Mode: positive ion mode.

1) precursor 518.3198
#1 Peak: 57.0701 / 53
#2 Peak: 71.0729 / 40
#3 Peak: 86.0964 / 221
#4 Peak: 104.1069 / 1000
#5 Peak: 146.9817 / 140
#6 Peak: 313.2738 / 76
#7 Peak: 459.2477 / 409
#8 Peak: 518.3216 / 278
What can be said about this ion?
C24H50NO7P, seen as [M+Na]+: LPC 16:0. The spectrum gives chain length, not branching or attachment site. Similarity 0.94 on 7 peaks. Eluted at 452 s.
Peak assignments: 57.0701 C4H9+ | 86.0964 C5H12N+ | 104.1069 C5H14NO+ | 146.9817 C2H5NaO4P+ | 313.2738 C19H37O3+ | 459.2477 C21H41NaO7P+ loss of C3H9N | 518.3216 precursor

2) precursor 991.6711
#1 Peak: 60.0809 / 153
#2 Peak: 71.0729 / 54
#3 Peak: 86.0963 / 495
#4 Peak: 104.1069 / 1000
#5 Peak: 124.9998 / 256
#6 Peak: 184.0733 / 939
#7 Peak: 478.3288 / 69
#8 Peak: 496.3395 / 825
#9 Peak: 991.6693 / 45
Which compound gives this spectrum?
Ion formula C48H101N2O14P2+; adduct and structure open. Estimated probability 0.98. Eluted at 453 s.
Peak assignments: 60.0809 C3H10N+ | 86.0963 C5H12N+ | 104.1069 C5H14NO+ | 124.9998 C2H6O4P+ | 184.0733 C5H15NO4P+ | 478.3288 C24H49NO6P+ | 496.3395 C24H51NO7P+ | 991.6693 precursor

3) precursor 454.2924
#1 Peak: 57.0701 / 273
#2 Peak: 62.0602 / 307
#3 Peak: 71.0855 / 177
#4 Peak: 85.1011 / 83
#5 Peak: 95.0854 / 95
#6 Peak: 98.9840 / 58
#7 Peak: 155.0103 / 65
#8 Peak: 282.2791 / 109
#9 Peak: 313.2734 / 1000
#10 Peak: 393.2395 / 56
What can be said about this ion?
Fragments are those of a lysophosphatidylethanolamine. Mass fits LPE 16:0, C21H44NO7P, as [M+H]+. Eluted at 451 s.
Peak assignments: 57.0701 C4H9+ | 62.0602 C2H8NO+ | 71.0855 C5H11+ | 85.1011 C6H13+ | 95.0854 C7H11+ | 98.9840 H4O4P+ | 155.0103 C3H8O5P+ | 282.2791 C18H36NO+ loss of C3H9O6P | 313.2734 C19H37O3+ loss of C2H8NO4P | 393.2395 C19H38O6P+ loss of C2H7NO

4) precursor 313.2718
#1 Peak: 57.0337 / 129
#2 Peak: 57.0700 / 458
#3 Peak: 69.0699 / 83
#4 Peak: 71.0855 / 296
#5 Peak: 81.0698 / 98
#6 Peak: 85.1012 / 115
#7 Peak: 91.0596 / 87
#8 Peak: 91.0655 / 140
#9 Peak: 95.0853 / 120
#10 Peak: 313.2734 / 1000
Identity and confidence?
Ion formula C19H37O3+; adduct and structure open. Possibly formed in the source. Estimated probability 1.00. Eluted at 452 s.
Peak assignments: 57.0337 C3H5O+ | 57.0700 C4H9+ | 69.0699 C5H9+ | 71.0855 C5H11+ | 81.0698 C6H9+ | 85.1012 C6H13+ | 95.0853 C7H11+ | 313.2734 precursor

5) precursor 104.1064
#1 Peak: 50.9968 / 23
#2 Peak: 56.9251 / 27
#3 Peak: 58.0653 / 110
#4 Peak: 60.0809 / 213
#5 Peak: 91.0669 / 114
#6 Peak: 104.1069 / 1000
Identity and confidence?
Ion formula C5H14NO+; adduct and structure open. Possibly formed in the source. Estimated probability 0.92. Eluted at 454 s.
Peak assignments: 58.0653 C3H8N+ loss of C2H6O | 60.0809 C3H10N+ loss of C2H4O | 104.1069 precursor

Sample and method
Species: Mus musculus
MS platform: Q Exactive
Study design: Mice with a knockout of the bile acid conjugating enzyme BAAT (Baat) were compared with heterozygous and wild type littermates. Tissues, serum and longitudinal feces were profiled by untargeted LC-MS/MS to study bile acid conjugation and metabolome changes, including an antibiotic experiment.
Material: feces
Extract: 70% methanol
Genotype: Baat knockout
Dataset: BAAT knockout mouse metabolome
Accession: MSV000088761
